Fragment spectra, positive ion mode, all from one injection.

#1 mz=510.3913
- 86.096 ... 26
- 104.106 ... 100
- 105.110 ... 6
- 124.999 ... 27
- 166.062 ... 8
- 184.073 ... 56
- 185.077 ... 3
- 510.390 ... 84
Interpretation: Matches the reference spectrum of LPC O-18:0: C26H56NO6P, ion [M+H]+. Belongs to ether lysophosphatidylcholine. Retention 857 s.
Peaks:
m/z 86.096 C5H12N+
m/z 104.106 C5H14NO+
m/z 124.999 C2H6O4P+
m/z 166.062 C5H13NO3P+
m/z 184.073 C5H15NO4P+
m/z 510.390 C26H57NO6P+ (precursor)

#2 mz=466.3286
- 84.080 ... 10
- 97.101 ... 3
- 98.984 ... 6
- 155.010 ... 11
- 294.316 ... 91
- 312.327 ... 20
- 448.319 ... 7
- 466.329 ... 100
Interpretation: Likely formula C23H48NO6P ([M+H]+, ion C23H49NO6P+). (p = 0.95). Retention 861 s.
Peaks:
m/z 84.080 C5H10N+
m/z 98.984 H4O4P+
m/z 155.010 C3H8O5P+
m/z 294.316 C20H40N+
m/z 312.327 C20H42NO+
m/z 448.319 C23H47NO5P+ (loss of H2O)
m/z 466.329 C23H49NO6P+ (precursor)

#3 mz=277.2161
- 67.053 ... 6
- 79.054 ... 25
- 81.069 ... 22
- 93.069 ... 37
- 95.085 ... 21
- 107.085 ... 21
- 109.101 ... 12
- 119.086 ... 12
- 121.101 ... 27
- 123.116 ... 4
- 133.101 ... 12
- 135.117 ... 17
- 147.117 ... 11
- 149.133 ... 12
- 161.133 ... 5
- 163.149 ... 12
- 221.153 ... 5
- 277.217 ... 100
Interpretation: Ion formula C18H29O2+; adduct and structure open. (p = 1.00). Retention 867 s.
Peaks:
m/z 67.053 C5H7+
m/z 79.054 C6H7+
m/z 81.069 C6H9+
m/z 93.069 C7H9+
m/z 95.085 C7H11+
m/z 107.085 C8H11+
m/z 109.101 C8H13+
m/z 119.086 C9H11+
m/z 121.101 C9H13+
m/z 123.116 C9H15+
m/z 133.101 C10H13+
m/z 135.117 C10H15+
m/z 147.117 C11H15+
m/z 149.133 C11H17+
m/z 161.133 C12H17+
m/z 163.149 C12H19+
m/z 221.153 C14H21O2+ (loss of C4H8)
m/z 277.217 C18H29O2+ (precursor)

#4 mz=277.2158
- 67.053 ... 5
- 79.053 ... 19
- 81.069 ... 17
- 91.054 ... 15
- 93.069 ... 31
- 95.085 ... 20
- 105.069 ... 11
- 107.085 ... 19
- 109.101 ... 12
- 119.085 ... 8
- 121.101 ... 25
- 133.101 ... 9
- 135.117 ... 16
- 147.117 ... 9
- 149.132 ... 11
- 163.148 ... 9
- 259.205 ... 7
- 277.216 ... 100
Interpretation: Ion formula C18H29O2+; adduct and structure open. (p = 1.00). Retention 870 s.
Peaks:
m/z 67.053 C5H7+
m/z 79.053 C6H7+
m/z 81.069 C6H9+
m/z 91.054 C7H7+
m/z 93.069 C7H9+
m/z 95.085 C7H11+
m/z 105.069 C8H9+
m/z 107.085 C8H11+
m/z 109.101 C8H13+
m/z 119.085 C9H11+
m/z 121.101 C9H13+
m/z 133.101 C10H13+
m/z 135.117 C10H15+
m/z 147.117 C11H15+
m/z 149.132 C11H17+
m/z 163.148 C12H19+
m/z 259.205 C18H27O+ (loss of H2O)
m/z 277.216 C18H29O2+ (precursor)

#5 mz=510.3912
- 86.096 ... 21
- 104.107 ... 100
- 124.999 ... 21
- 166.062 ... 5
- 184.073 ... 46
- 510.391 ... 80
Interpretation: [M+H]+ of LPC O-18:0, C26H56NO6P; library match, given at the level the spectrum supports. Retention 870 s.
Peaks:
m/z 86.096 C5H12N+
m/z 104.107 C5H14NO+
m/z 124.999 C2H6O4P+
m/z 166.062 C5H13NO3P+
m/z 184.073 C5H15NO4P+
m/z 510.391 C26H57NO6P+ (precursor)

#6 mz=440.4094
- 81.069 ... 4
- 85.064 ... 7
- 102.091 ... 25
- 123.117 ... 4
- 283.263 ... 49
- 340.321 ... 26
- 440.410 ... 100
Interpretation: Likely formula C27H53NO3 ([M+H]+, ion C27H54NO3+). Class: Fatty Acyls. (p = 0.96). Retention 870 s.
Peaks:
m/z 81.069 C6H9+
m/z 85.064 C5H9O+
m/z 102.091 C5H12NO+
m/z 123.117 C9H15+
m/z 283.263 C18H35O2+
m/z 340.321 C21H42NO2+
m/z 440.410 C27H54NO3+ (precursor)
Candidates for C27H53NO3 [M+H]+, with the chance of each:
CCCCCCCCCCCCCCCC(=O)OCCN1C(C)(C)CC(O)CC1(C)C (in silico): 20%
not listed: 80%

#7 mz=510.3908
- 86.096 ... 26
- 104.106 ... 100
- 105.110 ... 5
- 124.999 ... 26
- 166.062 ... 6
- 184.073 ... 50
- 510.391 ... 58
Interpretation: Lipid LPC O-18:0 (C26H56NO6P, [M+H]+), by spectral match. Belongs to ether lysophosphatidylcholine. Retention 871 s.
Peaks:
m/z 86.096 C5H12N+
m/z 104.106 C5H14NO+
m/z 124.999 C2H6O4P+
m/z 166.062 C5H13NO3P+
m/z 184.073 C5H15NO4P+
m/z 510.391 C26H57NO6P+ (precursor)

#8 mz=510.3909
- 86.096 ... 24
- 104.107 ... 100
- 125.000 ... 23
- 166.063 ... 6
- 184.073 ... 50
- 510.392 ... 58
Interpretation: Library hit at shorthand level: LPC O-18:0 | C26H56NO6P | [M+H]+. Belongs to ether lysophosphatidylcholine. Retention 873 s.
Peaks:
m/z 86.096 C5H12N+
m/z 104.107 C5H14NO+
m/z 125.000 C2H6O4P+
m/z 166.063 C5H13NO3P+
m/z 184.073 C5H15NO4P+
m/z 510.392 C26H57NO6P+ (precursor)

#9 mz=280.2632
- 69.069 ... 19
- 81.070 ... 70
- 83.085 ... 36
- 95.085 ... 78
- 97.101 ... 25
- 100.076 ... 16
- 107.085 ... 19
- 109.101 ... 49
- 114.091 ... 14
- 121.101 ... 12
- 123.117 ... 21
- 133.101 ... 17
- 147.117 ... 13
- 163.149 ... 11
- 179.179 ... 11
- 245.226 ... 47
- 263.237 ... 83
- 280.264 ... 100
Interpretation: Ion formula C18H34NO+; adduct and structure open. (p = 0.99). Retention 886 s.
Peaks:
m/z 69.069 C5H9+
m/z 81.070 C6H9+
m/z 83.085 C6H11+
m/z 95.085 C7H11+
m/z 97.101 C7H13+
m/z 100.076 C5H10NO+
m/z 107.085 C8H11+
m/z 109.101 C8H13+
m/z 114.091 C6H12NO+
m/z 121.101 C9H13+
m/z 123.117 C9H15+
m/z 133.101 C10H13+
m/z 147.117 C11H15+
m/z 163.149 C12H19+
m/z 179.179 C13H23+
m/z 245.226 C18H29+ (loss of H2O + NH3)
m/z 263.237 C18H31O+ (loss of NH3)
m/z 280.264 C18H34NO+ (precursor)

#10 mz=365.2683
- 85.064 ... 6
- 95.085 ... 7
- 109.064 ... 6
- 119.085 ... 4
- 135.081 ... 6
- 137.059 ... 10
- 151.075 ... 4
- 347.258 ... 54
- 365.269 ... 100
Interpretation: Ion formula C22H37O4+; adduct and structure open. (p = 0.99). Retention 910 s.
Peaks:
m/z 85.064 C5H9O+
m/z 95.085 C7H11+
m/z 109.064 C7H9O+
m/z 119.085 C9H11+
m/z 135.081 C9H11O+
m/z 137.059 C8H9O2+
m/z 151.075 C9H11O2+
m/z 347.258 C22H35O3+ (loss of H2O)
m/z 365.269 C22H37O4+ (precursor)
Candidates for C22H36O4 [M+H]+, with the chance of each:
2-[(E)-hexadec-14-enoyl]-3,4-dihydroxycyclohex-2-en-1-one, CC=CCCCCCCCCCCCCC(=O)C1=C(O)C(O)CCC1=O: 11%
not listed: 89%

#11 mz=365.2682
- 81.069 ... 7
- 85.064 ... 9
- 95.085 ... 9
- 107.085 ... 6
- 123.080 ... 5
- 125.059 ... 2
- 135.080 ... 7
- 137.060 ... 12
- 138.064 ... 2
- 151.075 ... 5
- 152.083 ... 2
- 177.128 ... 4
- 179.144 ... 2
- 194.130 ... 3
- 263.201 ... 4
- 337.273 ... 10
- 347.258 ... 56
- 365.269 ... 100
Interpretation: Likely formula C22H36O4 ([M+H]+, ion C22H37O4+). (p = 0.85). Retention 911 s.
Peaks:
m/z 81.069 C6H9+
m/z 85.064 C5H9O+
m/z 95.085 C7H11+
m/z 107.085 C8H11+
m/z 123.080 C8H11O+
m/z 135.080 C9H11O+
m/z 137.060 C8H9O2+
m/z 151.075 C9H11O2+
m/z 177.128 C12H17O+
m/z 263.201 C17H27O2+
m/z 337.273 C21H37O3+ (loss of CO)
m/z 347.258 C22H35O3+ (loss of H2O)
m/z 365.269 C22H37O4+ (precursor)
Candidates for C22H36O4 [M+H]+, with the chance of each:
CC(C)CCC1=C(O)C(C)(CCC(C)C)C(=O)C(C(=O)CC(C)C)=C1O: 14%
6-dodecanoyl-2,2,4,4-tetramethylcyclohexane-1,3,5-trione, CCCCCCCCCCCC(=O)C1C(=O)C(C)(C)C(=O)C(C)(C)C1=O: 9%
CC(C)CCC(=O)C1(C)C(O)=C(C(=O)CC(C)C)C(=O)C1CCC(C)C: 7%
2-heptyl-3,6-dihydroxy-5-nonylcyclohexa-2,5-diene-1,4-dione, CCCCCCCCCC1=C(O)C(=O)C(CCCCCCC)=C(O)C1=O: 4%
not listed: 66%

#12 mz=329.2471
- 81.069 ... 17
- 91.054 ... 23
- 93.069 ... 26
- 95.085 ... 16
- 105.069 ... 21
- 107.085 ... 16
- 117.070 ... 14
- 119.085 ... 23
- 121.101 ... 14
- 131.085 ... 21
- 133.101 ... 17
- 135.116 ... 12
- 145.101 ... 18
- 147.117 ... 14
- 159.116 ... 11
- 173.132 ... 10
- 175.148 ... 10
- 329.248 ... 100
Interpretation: Ion formula C22H33O2+; adduct and structure open. Class: Fatty Acyls. (p = 1.00). Retention 949 s.
Peaks:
m/z 81.069 C6H9+
m/z 91.054 C7H7+
m/z 93.069 C7H9+
m/z 95.085 C7H11+
m/z 105.069 C8H9+
m/z 107.085 C8H11+
m/z 117.070 C9H9+
m/z 119.085 C9H11+
m/z 121.101 C9H13+
m/z 131.085 C10H11+
m/z 133.101 C10H13+
m/z 135.116 C10H15+
m/z 145.101 C11H13+
m/z 147.117 C11H15+
m/z 159.116 C12H15+
m/z 173.132 C13H17+
m/z 175.148 C13H19+
m/z 329.248 C22H33O2+ (precursor)

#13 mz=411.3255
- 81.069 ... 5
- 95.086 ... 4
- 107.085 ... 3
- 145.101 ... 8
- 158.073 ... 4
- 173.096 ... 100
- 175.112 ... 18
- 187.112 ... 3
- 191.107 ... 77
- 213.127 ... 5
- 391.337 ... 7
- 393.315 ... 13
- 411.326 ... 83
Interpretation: Ion formula C28H43O2+; adduct and structure open. Class: Steroids and steroid derivatives. (p = 1.00). Retention 1013 s.
Peaks:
m/z 81.069 C6H9+
m/z 145.101 C11H13+
m/z 173.096 C12H13O+
m/z 175.112 C12H15O+
m/z 191.107 C12H15O2+
m/z 213.127 C15H17O+
m/z 393.315 C28H41O+ (loss of H2O)
m/z 411.326 C28H43O2+ (precursor)

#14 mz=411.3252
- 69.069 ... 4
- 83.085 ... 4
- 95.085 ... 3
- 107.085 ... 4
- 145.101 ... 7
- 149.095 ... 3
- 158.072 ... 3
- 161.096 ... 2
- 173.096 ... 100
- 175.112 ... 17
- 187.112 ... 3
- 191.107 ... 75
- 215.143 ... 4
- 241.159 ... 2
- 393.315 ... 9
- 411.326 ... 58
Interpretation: Ion formula C28H43O2+; adduct and structure open. Class: Steroids and steroid derivatives. (p = 1.00). Retention 1015 s.
Peaks:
m/z 83.085 C6H11+
m/z 145.101 C11H13+
m/z 173.096 C12H13O+
m/z 175.112 C12H15O+
m/z 191.107 C12H15O2+
m/z 215.143 C15H19O+
m/z 393.315 C28H41O+ (loss of H2O)
m/z 411.326 C28H43O2+ (precursor)

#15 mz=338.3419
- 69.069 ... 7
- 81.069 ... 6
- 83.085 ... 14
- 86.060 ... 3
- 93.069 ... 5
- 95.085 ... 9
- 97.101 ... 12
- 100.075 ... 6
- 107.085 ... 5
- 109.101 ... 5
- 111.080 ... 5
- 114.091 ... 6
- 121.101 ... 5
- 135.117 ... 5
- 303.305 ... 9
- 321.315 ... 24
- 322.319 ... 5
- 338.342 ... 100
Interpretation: Likely formula C22H43NO ([M+H]+, ion C22H44NO+). Class: Fatty Acyls. (p = 0.97). Retention 1135 s.
Peaks:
m/z 69.069 C5H9+
m/z 81.069 C6H9+
m/z 83.085 C6H11+
m/z 86.060 C4H8NO+
m/z 93.069 C7H9+
m/z 95.085 C7H11+
m/z 97.101 C7H13+
m/z 100.075 C5H10NO+
m/z 107.085 C8H11+
m/z 109.101 C8H13+
m/z 111.080 C7H11O+
m/z 114.091 C6H12NO+
m/z 121.101 C9H13+
m/z 135.117 C10H15+
m/z 303.305 C22H39+ (loss of H2O + NH3)
m/z 321.315 C22H41O+ (loss of NH3)
m/z 338.342 C22H44NO+ (precursor)

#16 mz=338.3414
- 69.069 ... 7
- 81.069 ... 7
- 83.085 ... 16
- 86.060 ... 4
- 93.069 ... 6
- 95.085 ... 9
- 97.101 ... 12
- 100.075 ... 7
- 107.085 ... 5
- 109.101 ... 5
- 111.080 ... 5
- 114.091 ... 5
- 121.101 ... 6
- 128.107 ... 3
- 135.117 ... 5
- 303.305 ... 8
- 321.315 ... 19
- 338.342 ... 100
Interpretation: Ion formula C22H44NO+; adduct and structure open. Class: Fatty Acyls. (p = 1.00). Retention 1147 s.
Peaks:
m/z 69.069 C5H9+
m/z 81.069 C6H9+
m/z 83.085 C6H11+
m/z 86.060 C4H8NO+
m/z 93.069 C7H9+
m/z 95.085 C7H11+
m/z 97.101 C7H13+
m/z 100.075 C5H10NO+
m/z 107.085 C8H11+
m/z 109.101 C8H13+
m/z 111.080 C7H11O+
m/z 114.091 C6H12NO+
m/z 121.101 C9H13+
m/z 128.107 C7H14NO+
m/z 135.117 C10H15+
m/z 303.305 C22H39+ (loss of H2O + NH3)
m/z 321.315 C22H41O+ (loss of NH3)
m/z 338.342 C22H44NO+ (precursor)

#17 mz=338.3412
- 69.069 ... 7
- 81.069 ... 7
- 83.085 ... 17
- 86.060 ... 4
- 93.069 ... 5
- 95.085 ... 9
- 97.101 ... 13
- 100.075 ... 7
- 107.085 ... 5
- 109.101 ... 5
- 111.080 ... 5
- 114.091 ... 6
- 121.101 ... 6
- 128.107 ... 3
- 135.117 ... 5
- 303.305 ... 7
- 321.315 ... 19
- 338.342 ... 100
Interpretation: Ion formula C22H44NO+; adduct and structure open. Class: Fatty Acyls. (p = 1.00). Retention 1148 s.
Peaks:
m/z 69.069 C5H9+
m/z 81.069 C6H9+
m/z 83.085 C6H11+
m/z 86.060 C4H8NO+
m/z 93.069 C7H9+
m/z 95.085 C7H11+
m/z 97.101 C7H13+
m/z 100.075 C5H10NO+
m/z 107.085 C8H11+
m/z 109.101 C8H13+
m/z 111.080 C7H11O+
m/z 114.091 C6H12NO+
m/z 121.101 C9H13+
m/z 128.107 C7H14NO+
m/z 135.117 C10H15+
m/z 303.305 C22H39+ (loss of H2O + NH3)
m/z 321.315 C22H41O+ (loss of NH3)
m/z 338.342 C22H44NO+ (precursor)

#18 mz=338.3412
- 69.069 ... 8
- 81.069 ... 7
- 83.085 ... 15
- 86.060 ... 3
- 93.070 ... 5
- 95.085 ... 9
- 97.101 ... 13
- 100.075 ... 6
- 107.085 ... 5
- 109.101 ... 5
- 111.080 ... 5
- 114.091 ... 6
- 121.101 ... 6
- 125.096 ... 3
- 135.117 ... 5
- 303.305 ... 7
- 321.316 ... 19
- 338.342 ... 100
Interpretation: Ion formula C22H44NO+; adduct and structure open. Class: Fatty Acyls. (p = 1.00). Retention 1150 s.
Peaks:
m/z 69.069 C5H9+
m/z 81.069 C6H9+
m/z 83.085 C6H11+
m/z 86.060 C4H8NO+
m/z 93.070 C7H9+
m/z 95.085 C7H11+
m/z 97.101 C7H13+
m/z 100.075 C5H10NO+
m/z 107.085 C8H11+
m/z 109.101 C8H13+
m/z 111.080 C7H11O+
m/z 114.091 C6H12NO+
m/z 121.101 C9H13+
m/z 125.096 C8H13O+
m/z 135.117 C10H15+
m/z 303.305 C22H39+ (loss of H2O + NH3)
m/z 321.316 C22H41O+ (loss of NH3)
m/z 338.342 C22H44NO+ (precursor)

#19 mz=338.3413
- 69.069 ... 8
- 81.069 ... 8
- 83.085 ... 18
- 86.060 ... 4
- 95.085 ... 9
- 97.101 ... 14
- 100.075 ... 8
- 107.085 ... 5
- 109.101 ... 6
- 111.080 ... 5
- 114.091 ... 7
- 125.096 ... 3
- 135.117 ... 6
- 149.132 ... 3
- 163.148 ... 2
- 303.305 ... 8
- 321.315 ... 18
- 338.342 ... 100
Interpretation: Level 3: C22H43NO | [M+H]+ | FA 22:1 amide or isomer. Retention 1164 s.
Peaks:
m/z 81.069 C6H9+
m/z 83.085 C6H11+
m/z 86.060 C4H8NO+
m/z 95.085 C7H11+
m/z 97.101 C7H13+
m/z 100.075 C5H10NO+
m/z 107.085 C8H11+
m/z 109.101 C8H13+
m/z 111.080 C7H11O+
m/z 114.091 C6H12NO+
m/z 125.096 C8H13O+
m/z 135.117 C10H15+
m/z 149.132 C11H17+
m/z 163.148 C12H19+
m/z 303.305 C22H39+ (loss of H2O + NH3)
m/z 321.315 C22H41O+ (loss of NH3)
m/z 338.342 C22H44NO+ (precursor)

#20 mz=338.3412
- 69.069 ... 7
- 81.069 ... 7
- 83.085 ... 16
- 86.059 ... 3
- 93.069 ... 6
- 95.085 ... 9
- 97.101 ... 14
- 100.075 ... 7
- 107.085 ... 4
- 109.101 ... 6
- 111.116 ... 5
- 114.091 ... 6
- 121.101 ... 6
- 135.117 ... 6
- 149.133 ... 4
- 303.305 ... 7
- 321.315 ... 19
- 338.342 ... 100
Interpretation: [M+H]+ of C22H43NO. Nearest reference: FA 22:1 amide; the fit is partial. The chain is known only by its carbons and double bonds. Retention 1165 s.
Peaks:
m/z 69.069 C5H9+
m/z 81.069 C6H9+
m/z 83.085 C6H11+
m/z 93.069 C7H9+
m/z 95.085 C7H11+
m/z 97.101 C7H13+
m/z 100.075 C5H10NO+
m/z 107.085 C8H11+
m/z 109.101 C8H13+
m/z 111.116 C8H15+
m/z 114.091 C6H12NO+
m/z 121.101 C9H13+
m/z 135.117 C10H15+
m/z 149.133 C11H17+
m/z 303.305 C22H39+ (loss of H2O + NH3)
m/z 321.315 C22H41O+ (loss of NH3)
m/z 338.342 C22H44NO+ (precursor)

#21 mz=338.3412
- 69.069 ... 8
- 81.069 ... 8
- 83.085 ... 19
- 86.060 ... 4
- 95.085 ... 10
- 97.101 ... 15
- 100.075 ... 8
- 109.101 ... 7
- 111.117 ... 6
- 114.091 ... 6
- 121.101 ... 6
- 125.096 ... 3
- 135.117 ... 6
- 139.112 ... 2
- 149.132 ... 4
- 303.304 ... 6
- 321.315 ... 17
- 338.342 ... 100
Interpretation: C22H43NO, [M+H]+: FA 22:1 amide or an isomer (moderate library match). Retention 1176 s.
Peaks:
m/z 69.069 C5H9+
m/z 81.069 C6H9+
m/z 83.085 C6H11+
m/z 86.060 C4H8NO+
m/z 95.085 C7H11+
m/z 97.101 C7H13+
m/z 100.075 C5H10NO+
m/z 109.101 C8H13+
m/z 111.117 C8H15+
m/z 114.091 C6H12NO+
m/z 121.101 C9H13+
m/z 125.096 C8H13O+
m/z 135.117 C10H15+
m/z 139.112 C9H15O+
m/z 149.132 C11H17+
m/z 303.304 C22H39+ (loss of H2O + NH3)
m/z 321.315 C22H41O+ (loss of NH3)
m/z 338.342 C22H44NO+ (precursor)

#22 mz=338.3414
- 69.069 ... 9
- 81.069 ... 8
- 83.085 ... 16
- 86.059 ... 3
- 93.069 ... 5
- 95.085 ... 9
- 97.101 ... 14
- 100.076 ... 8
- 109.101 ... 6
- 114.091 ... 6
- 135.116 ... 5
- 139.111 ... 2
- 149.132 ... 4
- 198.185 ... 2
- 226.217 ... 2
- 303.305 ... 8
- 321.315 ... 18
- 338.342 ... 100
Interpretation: [M+H]+ of C22H43NO. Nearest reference: FA 22:1 amide; the fit is partial. Retention 1178 s.
Peaks:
m/z 69.069 C5H9+
m/z 81.069 C6H9+
m/z 83.085 C6H11+
m/z 93.069 C7H9+
m/z 95.085 C7H11+
m/z 97.101 C7H13+
m/z 100.076 C5H10NO+
m/z 109.101 C8H13+
m/z 114.091 C6H12NO+
m/z 135.116 C10H15+
m/z 149.132 C11H17+
m/z 303.305 C22H39+ (loss of H2O + NH3)
m/z 321.315 C22H41O+ (loss of NH3)
m/z 338.342 C22H44NO+ (precursor)

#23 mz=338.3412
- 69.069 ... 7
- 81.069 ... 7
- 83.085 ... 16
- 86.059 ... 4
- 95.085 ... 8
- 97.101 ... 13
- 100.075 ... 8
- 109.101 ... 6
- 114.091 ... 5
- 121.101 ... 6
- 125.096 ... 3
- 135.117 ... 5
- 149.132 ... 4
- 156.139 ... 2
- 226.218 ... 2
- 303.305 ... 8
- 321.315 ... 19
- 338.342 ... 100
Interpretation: C22H43NO, [M+H]+: FA 22:1 amide or an isomer (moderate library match). Retention 1179 s.
Peaks:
m/z 81.069 C6H9+
m/z 83.085 C6H11+
m/z 86.059 C4H8NO+
m/z 95.085 C7H11+
m/z 97.101 C7H13+
m/z 100.075 C5H10NO+
m/z 109.101 C8H13+
m/z 114.091 C6H12NO+
m/z 121.101 C9H13+
m/z 125.096 C8H13O+
m/z 135.117 C10H15+
m/z 149.132 C11H17+
m/z 156.139 C9H18NO+
m/z 303.305 C22H39+ (loss of H2O + NH3)
m/z 321.315 C22H41O+ (loss of NH3)
m/z 338.342 C22H44NO+ (precursor)

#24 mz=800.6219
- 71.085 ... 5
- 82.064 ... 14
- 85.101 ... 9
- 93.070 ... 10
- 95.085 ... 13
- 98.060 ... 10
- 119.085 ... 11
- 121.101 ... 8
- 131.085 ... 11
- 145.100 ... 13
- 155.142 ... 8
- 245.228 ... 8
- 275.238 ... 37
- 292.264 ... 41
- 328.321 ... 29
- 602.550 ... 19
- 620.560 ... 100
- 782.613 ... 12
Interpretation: Likely formula C45H85NO10 ([M+H]+, ion C45H86NO10+). (p = 0.92). Retention 1187 s.
Peaks:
m/z 71.085 C5H11+
m/z 82.064 C5H8N+
m/z 85.101 C6H13+
m/z 93.070 C7H9+
m/z 95.085 C7H11+
m/z 98.060 C5H8NO+
m/z 119.085 C9H11+
m/z 121.101 C9H13+
m/z 131.085 C10H11+
m/z 145.100 C11H13+
m/z 155.142 C10H19O+
m/z 292.264 C19H34NO+
m/z 328.321 C20H42NO2+
m/z 602.550 C39H72NO3+
m/z 620.560 C39H74NO4+
m/z 782.613 C45H84NO9+ (loss of H2O)

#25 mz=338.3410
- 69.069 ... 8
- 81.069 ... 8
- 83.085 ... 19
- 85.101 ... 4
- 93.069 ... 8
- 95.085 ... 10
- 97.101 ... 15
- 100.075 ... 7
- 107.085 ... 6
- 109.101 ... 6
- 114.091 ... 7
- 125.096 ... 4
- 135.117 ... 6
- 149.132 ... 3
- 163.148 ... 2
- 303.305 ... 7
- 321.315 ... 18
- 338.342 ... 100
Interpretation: C22H43NO, [M+H]+: FA 22:1 amide or an isomer (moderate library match). The chain is known only by its carbons and double bonds. Belongs to fatty acid amide. Retention 1191 s.
Peaks:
m/z 69.069 C5H9+
m/z 81.069 C6H9+
m/z 83.085 C6H11+
m/z 93.069 C7H9+
m/z 95.085 C7H11+
m/z 97.101 C7H13+
m/z 100.075 C5H10NO+
m/z 107.085 C8H11+
m/z 109.101 C8H13+
m/z 114.091 C6H12NO+
m/z 135.117 C10H15+
m/z 149.132 C11H17+
m/z 303.305 C22H39+ (loss of H2O + NH3)
m/z 321.315 C22H41O+ (loss of NH3)
m/z 338.342 C22H44NO+ (precursor)

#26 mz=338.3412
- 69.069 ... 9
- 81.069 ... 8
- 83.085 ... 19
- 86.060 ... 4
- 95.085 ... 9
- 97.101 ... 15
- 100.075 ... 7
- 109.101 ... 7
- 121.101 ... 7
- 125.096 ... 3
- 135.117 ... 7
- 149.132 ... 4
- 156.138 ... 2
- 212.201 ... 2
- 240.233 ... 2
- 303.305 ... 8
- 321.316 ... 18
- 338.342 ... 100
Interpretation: [M+H]+ of C22H43NO. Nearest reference: FA 22:1 amide; the fit is partial. Compound class: fatty acid amide. Retention 1194 s.
Peaks:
m/z 69.069 C5H9+
m/z 81.069 C6H9+
m/z 83.085 C6H11+
m/z 95.085 C7H11+
m/z 97.101 C7H13+
m/z 100.075 C5H10NO+
m/z 109.101 C8H13+
m/z 121.101 C9H13+
m/z 135.117 C10H15+
m/z 149.132 C11H17+
m/z 303.305 C22H39+ (loss of H2O + NH3)
m/z 321.316 C22H41O+ (loss of NH3)
m/z 338.342 C22H44NO+ (precursor)

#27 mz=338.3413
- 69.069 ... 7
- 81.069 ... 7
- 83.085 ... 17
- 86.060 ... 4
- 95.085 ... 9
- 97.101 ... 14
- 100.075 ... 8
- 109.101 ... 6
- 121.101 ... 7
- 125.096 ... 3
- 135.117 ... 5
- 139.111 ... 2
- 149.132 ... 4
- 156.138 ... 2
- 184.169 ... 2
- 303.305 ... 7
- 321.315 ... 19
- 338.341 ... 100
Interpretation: Tentative: FA 22:1 amide (C22H43NO, [M+H]+). (fatty acid amide). Retention 1207 s.
Peaks:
m/z 69.069 C5H9+
m/z 81.069 C6H9+
m/z 83.085 C6H11+
m/z 86.060 C4H8NO+
m/z 95.085 C7H11+
m/z 97.101 C7H13+
m/z 100.075 C5H10NO+
m/z 109.101 C8H13+
m/z 121.101 C9H13+
m/z 125.096 C8H13O+
m/z 135.117 C10H15+
m/z 139.111 C9H15O+
m/z 149.132 C11H17+
m/z 156.138 C9H18NO+
m/z 184.169 C11H22NO+
m/z 303.305 C22H39+ (loss of H2O + NH3)
m/z 321.315 C22H41O+ (loss of NH3)
m/z 338.341 C22H44NO+ (precursor)

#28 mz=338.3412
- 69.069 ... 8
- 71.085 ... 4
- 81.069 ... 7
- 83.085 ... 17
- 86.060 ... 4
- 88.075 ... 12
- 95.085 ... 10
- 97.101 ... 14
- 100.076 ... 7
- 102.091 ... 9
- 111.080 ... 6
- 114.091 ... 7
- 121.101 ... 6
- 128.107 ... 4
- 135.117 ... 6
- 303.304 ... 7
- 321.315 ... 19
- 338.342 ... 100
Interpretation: Tentative: FA 22:1 amide (C22H43NO, [M+H]+). Retention 1210 s.
Peaks:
m/z 69.069 C5H9+
m/z 71.085 C5H11+
m/z 81.069 C6H9+
m/z 83.085 C6H11+
m/z 86.060 C4H8NO+
m/z 95.085 C7H11+
m/z 97.101 C7H13+
m/z 100.076 C5H10NO+
m/z 111.080 C7H11O+
m/z 114.091 C6H12NO+
m/z 121.101 C9H13+
m/z 128.107 C7H14NO+
m/z 135.117 C10H15+
m/z 303.304 C22H39+ (loss of H2O + NH3)
m/z 321.315 C22H41O+ (loss of NH3)
m/z 338.342 C22H44NO+ (precursor)

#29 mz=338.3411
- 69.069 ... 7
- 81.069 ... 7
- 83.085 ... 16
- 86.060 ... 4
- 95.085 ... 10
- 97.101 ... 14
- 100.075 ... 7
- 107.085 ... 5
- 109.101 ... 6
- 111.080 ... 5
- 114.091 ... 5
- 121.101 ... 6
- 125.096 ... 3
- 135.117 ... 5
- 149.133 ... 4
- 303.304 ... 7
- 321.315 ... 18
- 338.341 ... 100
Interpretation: [M+H]+ of C22H43NO. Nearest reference: FA 22:1 amide; the fit is partial. Retention 1222 s.
Peaks:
m/z 69.069 C5H9+
m/z 81.069 C6H9+
m/z 83.085 C6H11+
m/z 86.060 C4H8NO+
m/z 95.085 C7H11+
m/z 97.101 C7H13+
m/z 100.075 C5H10NO+
m/z 107.085 C8H11+
m/z 109.101 C8H13+
m/z 111.080 C7H11O+
m/z 114.091 C6H12NO+
m/z 121.101 C9H13+
m/z 125.096 C8H13O+
m/z 135.117 C10H15+
m/z 149.133 C11H17+
m/z 303.304 C22H39+ (loss of H2O + NH3)
m/z 321.315 C22H41O+ (loss of NH3)
m/z 338.341 C22H44NO+ (precursor)

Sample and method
Species: Montastraea cavernosa
Instrument: impact II
Preparation in this study: Syringe samples from corals extracted with solvent; LC-MS/MS on a Bruker impact II QTOF.
Material: coral syringe sample
Title: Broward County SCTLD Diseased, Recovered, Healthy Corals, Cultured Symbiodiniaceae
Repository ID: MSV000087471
